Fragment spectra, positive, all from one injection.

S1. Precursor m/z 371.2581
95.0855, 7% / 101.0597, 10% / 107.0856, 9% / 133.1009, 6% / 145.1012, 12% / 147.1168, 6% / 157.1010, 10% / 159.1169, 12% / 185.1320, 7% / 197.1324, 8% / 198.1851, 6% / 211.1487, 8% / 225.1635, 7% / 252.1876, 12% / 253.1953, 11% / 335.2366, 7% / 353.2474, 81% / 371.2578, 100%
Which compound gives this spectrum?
The ion is C24H35O3+. Class: Steroids and steroid derivatives. Estimated probability 1.00. Elutes at 4.8 min.
Fragment ions: 95.0855 C7H11+; 101.0597 C5H9O2+; 107.0856 C8H11+; 133.1009 C10H13+; 145.1012 C11H13+; 147.1168 C11H15+; 157.1010 C12H13+; 159.1169 C12H15+; 185.1320 C14H17+ (loss of C10H18O3); 197.1324 C15H17+ (loss of C9H18O3); 211.1487 C16H19+ (loss of C8H16O3); 225.1635 C17H21+ (loss of C7H14O3); 252.1876 C19H24+•; 253.1953 C19H25+ (loss of C5H10O3); 335.2366 C24H31O+ (loss of 2 H2O); 353.2474 C24H33O2+ (loss of H2O); 371.2578 C24H35O3+ precursor

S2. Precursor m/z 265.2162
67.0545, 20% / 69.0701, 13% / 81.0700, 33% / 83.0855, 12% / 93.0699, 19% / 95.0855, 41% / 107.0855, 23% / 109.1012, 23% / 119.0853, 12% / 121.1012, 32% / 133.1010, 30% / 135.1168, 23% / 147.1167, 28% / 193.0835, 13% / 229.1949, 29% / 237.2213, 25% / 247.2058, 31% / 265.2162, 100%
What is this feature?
The ion is C17H29O2+. Estimated probability 0.99. Elutes at 4.8 min.
Fragment ions: 67.0545 C5H7+ (loss of C12H22O2); 69.0701 C5H9+ (loss of C12H20O2); 81.0700 C6H9+ (loss of C11H20O2); 83.0855 C6H11+ (loss of C11H18O2); 93.0699 C7H9+ (loss of C10H20O2); 95.0855 C7H11+ (loss of C10H18O2); 107.0855 C8H11+ (loss of C9H18O2); 109.1012 C8H13+ (loss of C9H16O2); 119.0853 C9H11+ (loss of C8H18O2); 133.1010 C10H13+ (loss of C7H16O2); 135.1168 C10H15+ (loss of C7H14O2); 147.1167 C11H15+ (loss of C6H14O2); 229.1949 C17H25+ (loss of 2 H2O); 237.2213 C16H29O+ (loss of CO); 247.2058 C17H27O+ (loss of H2O); 265.2162 C17H29O2+ precursor

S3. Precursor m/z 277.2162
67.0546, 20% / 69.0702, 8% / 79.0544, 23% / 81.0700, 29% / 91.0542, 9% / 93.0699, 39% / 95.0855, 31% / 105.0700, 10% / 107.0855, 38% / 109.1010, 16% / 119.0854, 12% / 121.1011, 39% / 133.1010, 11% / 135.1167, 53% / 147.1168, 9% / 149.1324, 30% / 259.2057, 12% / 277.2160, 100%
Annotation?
The ion is C18H29O2+. Estimated probability 1.00. Elutes at 4.8 min.
Fragment ions: 67.0546 C5H7+; 69.0702 C5H9+; 79.0544 C6H7+ (loss of C12H22O2); 81.0700 C6H9+ (loss of C12H20O2); 91.0542 C7H7+ (loss of C11H22O2); 93.0699 C7H9+ (loss of C11H20O2); 95.0855 C7H11+ (loss of C11H18O2); 105.0700 C8H9+ (loss of C10H20O2); 107.0855 C8H11+ (loss of C10H18O2); 109.1010 C8H13+ (loss of C10H16O2); 119.0854 C9H11+ (loss of C9H18O2); 133.1010 C10H13+ (loss of C8H16O2); 135.1167 C10H15+ (loss of C8H14O2); 147.1168 C11H15+ (loss of C7H14O2); 149.1324 C11H17+ (loss of C7H12O2); 259.2057 C18H27O+ (loss of H2O); 277.2160 C18H29O2+ precursor

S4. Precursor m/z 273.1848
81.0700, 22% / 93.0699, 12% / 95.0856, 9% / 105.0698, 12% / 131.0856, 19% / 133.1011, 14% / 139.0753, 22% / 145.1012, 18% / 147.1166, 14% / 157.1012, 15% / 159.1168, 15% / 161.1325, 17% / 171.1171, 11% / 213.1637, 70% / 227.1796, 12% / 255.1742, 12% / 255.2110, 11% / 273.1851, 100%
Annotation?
The ion is C18H25O2+. Estimated probability 1.00. Elutes at 4.8 min.
Fragment ions: 81.0700 C6H9+ (loss of C12H16O2); 93.0699 C7H9+ (loss of C11H16O2); 95.0856 C7H11+ (loss of C11H14O2); 105.0698 C8H9+ (loss of C10H16O2); 131.0856 C10H11+ (loss of C8H14O2); 133.1011 C10H13+ (loss of C8H12O2); 139.0753 C8H11O2+ (loss of C10H14); 145.1012 C11H13+ (loss of C7H12O2); 147.1166 C11H15+ (loss of C7H10O2); 157.1012 C12H13+ (loss of C6H12O2); 159.1168 C12H15+ (loss of C6H10O2); 161.1325 C12H17+ (loss of C6H8O2); 171.1171 C13H15+ (loss of C5H10O2); 213.1637 C16H21+ (loss of C2H4O2); 227.1796 C17H23+ (loss of CH2O2); 255.1742 C18H23O+ (loss of H2O); 273.1851 C18H25O2+ precursor

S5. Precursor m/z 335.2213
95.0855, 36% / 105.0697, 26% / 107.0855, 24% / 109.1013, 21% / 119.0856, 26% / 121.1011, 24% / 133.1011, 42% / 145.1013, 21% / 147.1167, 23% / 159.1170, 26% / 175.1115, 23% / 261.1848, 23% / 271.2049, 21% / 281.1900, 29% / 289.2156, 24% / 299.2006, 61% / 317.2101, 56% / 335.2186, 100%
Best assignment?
No confident match or formula. Elutes at 4.8 min.

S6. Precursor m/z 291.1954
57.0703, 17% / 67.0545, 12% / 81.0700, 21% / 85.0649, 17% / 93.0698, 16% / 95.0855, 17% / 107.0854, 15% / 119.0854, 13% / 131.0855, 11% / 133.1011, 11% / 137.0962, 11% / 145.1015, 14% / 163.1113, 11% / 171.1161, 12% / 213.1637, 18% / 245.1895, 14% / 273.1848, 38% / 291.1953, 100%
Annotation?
The ion is C18H27O3+. Estimated probability 1.00. Elutes at 4.8 min.
Fragment ions: 57.0703 C4H9+; 67.0545 C5H7+; 81.0700 C6H9+; 85.0649 C5H9O+; 93.0698 C7H9+ (loss of C11H18O3); 95.0855 C7H11+ (loss of C11H16O3); 107.0854 C8H11+ (loss of C10H16O3); 119.0854 C9H11+ (loss of C9H16O3); 131.0855 C10H11+ (loss of C8H16O3); 133.1011 C10H13+ (loss of C8H14O3); 137.0962 C9H13O+ (loss of C9H14O2); 145.1015 C11H13+ (loss of C7H14O3); 163.1113 C11H15O+ (loss of C7H12O2); 171.1161 C13H15+ (loss of C5H12O3); 213.1637 C16H21+ (loss of C2H6O3); 245.1895 C17H25O+ (loss of CH2O2); 273.1848 C18H25O2+ (loss of H2O); 291.1953 C18H27O3+ precursor

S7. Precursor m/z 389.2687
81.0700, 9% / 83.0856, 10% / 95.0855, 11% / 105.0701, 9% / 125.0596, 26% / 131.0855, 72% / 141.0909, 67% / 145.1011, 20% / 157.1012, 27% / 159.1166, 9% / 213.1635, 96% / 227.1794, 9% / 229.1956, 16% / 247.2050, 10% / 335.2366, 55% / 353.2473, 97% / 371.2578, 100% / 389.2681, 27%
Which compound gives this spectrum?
The ion is C24H37O4+. Class: Steroids and steroid derivatives. Estimated probability 1.00. Elutes at 4.9 min.
Structure candidates, most likely first: 15% CC(CCC(=O)O)C1CCC2C3CCC4CCC(=O)C(=O)C4(C)C3CCC12C as [M+H]+; 6% CC(CCC(=O)O)C1CCC2C3CCC4CC(=O)C(=O)CC4(C)C3CCC12C as [M+H]+; 4% 3beta-Hydroxy-7-oxochol-5-en-24-oic Acid, CC(CCC(=O)O)C1CCC2C3C(=O)C=C4CC(O)CCC4(C)C3CCC12C as [M+H]+; 4% CC(CCC(=O)O)C1CCC2C3C(=O)C(O)C4CC(O)CCC4(C)C3CCC12C as [M+H-H2O]+; 4% 9(11),(5beta)-Cholenic acid-3alpha-ol-12-one, CC(CCC(=O)O)C1CCC2C3CCC4CC(O)CCC4(C)C3=CC(=O)C12C as [M+H]+; 67% something else
Fragment ions: 81.0700 C6H9+; 83.0856 C6H11+; 95.0855 C7H11+; 105.0701 C8H9+; 125.0596 C7H9O2+; 131.0855 C10H11+; 141.0909 C8H13O2+; 145.1011 C11H13+; 157.1012 C12H13+; 159.1166 C12H15+; 213.1635 C16H21+ (loss of C8H16O4); 227.1794 C17H23+ (loss of C7H14O4); 229.1956 C17H25+ (loss of C7H12O4); 247.2050 C17H27O+ (loss of C7H10O3); 335.2366 C24H31O+ (loss of 3 H2O); 353.2473 C24H33O2+ (loss of 2 H2O); 371.2578 C24H35O3+ (loss of H2O); 389.2681 C24H37O4+ precursor

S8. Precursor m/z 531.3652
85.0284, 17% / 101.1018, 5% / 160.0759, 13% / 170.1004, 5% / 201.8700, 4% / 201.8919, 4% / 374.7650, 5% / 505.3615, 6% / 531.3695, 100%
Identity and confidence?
Unknown. Elutes at 5.0 min.

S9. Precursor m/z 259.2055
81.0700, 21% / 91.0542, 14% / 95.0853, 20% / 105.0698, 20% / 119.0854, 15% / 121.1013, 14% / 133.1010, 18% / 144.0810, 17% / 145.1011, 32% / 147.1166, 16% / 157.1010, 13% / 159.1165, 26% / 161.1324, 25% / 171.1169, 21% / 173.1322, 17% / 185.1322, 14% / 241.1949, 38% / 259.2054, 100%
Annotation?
The ion is C18H27O+. Class: Fatty Acyls. Estimated probability 1.00. Elutes at 5.0 min.
Fragment ions: 81.0700 C6H9+ (loss of C12H18O); 91.0542 C7H7+ (loss of C11H20O); 95.0853 C7H11+ (loss of C11H16O); 105.0698 C8H9+ (loss of C10H18O); 119.0854 C9H11+ (loss of C9H16O); 133.1010 C10H13+ (loss of C8H14O); 145.1011 C11H13+ (loss of C7H14O); 147.1166 C11H15+ (loss of C7H12O); 157.1010 C12H13+ (loss of C6H14O); 159.1165 C12H15+ (loss of C6H12O); 161.1324 C12H17+ (loss of C6H10O); 171.1169 C13H15+ (loss of C5H12O); 173.1322 C13H17+ (loss of C5H10O); 185.1322 C14H17+ (loss of C4H10O); 241.1949 C18H25+ (loss of H2O); 259.2054 C18H27O+ precursor

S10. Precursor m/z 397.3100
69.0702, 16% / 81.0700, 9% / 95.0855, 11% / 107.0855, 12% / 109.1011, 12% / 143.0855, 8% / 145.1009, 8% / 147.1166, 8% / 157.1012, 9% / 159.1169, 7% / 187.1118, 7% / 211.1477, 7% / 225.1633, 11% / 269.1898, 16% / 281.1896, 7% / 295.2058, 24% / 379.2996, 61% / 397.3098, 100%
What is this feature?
The ion is C27H41O2+. Class: Steroids and steroid derivatives. Estimated probability 0.99. Elutes at 5.0 min.
Fragment ions: 69.0702 C5H9+; 81.0700 C6H9+; 95.0855 C7H11+; 107.0855 C8H11+; 109.1011 C8H13+; 143.0855 C11H11+; 145.1009 C11H13+; 147.1166 C11H15+; 157.1012 C12H13+; 159.1169 C12H15+; 187.1118 C13H15O+; 211.1477 C16H19+ (loss of C11H22O2); 225.1633 C17H21+ (loss of C10H20O2); 269.1898 C19H25O+ (loss of C8H16O); 281.1896 C20H25O+ (loss of C7H16O); 295.2058 C21H27O+ (loss of C6H14O); 379.2996 C27H39O+ (loss of H2O); 397.3098 C27H41O2+ precursor

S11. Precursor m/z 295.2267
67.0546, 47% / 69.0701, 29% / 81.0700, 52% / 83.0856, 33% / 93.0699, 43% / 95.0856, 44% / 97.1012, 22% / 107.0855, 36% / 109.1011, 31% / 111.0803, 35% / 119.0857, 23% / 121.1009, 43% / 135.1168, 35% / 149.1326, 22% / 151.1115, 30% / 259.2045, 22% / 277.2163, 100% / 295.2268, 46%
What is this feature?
The ion is C18H31O3+. Estimated probability 1.00. Elutes at 5.1 min.
Fragment ions: 67.0546 C5H7+; 69.0701 C5H9+; 81.0700 C6H9+; 83.0856 C6H11+; 93.0699 C7H9+; 95.0856 C7H11+; 97.1012 C7H13+ (loss of C11H18O3); 107.0855 C8H11+ (loss of C10H20O3); 109.1011 C8H13+ (loss of C10H18O3); 111.0803 C7H11O+ (loss of C11H20O2); 119.0857 C9H11+ (loss of C9H20O3); 135.1168 C10H15+ (loss of C8H16O3); 149.1326 C11H17+ (loss of C7H14O3); 151.1115 C10H15O+ (loss of C8H16O2); 277.2163 C18H29O2+ (loss of H2O); 295.2268 C18H31O3+ precursor

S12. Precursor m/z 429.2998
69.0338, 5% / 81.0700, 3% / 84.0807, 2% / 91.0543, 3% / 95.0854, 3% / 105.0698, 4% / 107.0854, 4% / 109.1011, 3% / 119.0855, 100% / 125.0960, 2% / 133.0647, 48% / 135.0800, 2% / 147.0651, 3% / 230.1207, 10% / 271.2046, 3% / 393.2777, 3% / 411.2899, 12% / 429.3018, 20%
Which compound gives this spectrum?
The ion is C27H41O4+. Estimated probability 1.00. Elutes at 5.1 min.
Fragment ions: 69.0338 C4H5O+; 119.0855 C9H11+; 133.0647 C9H9O+; 411.2899 C27H39O3+ (loss of H2O); 429.3018 C27H41O4+ precursor

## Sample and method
Source given for the study: environmental samples
Mass spectrometer: Q Exactive
This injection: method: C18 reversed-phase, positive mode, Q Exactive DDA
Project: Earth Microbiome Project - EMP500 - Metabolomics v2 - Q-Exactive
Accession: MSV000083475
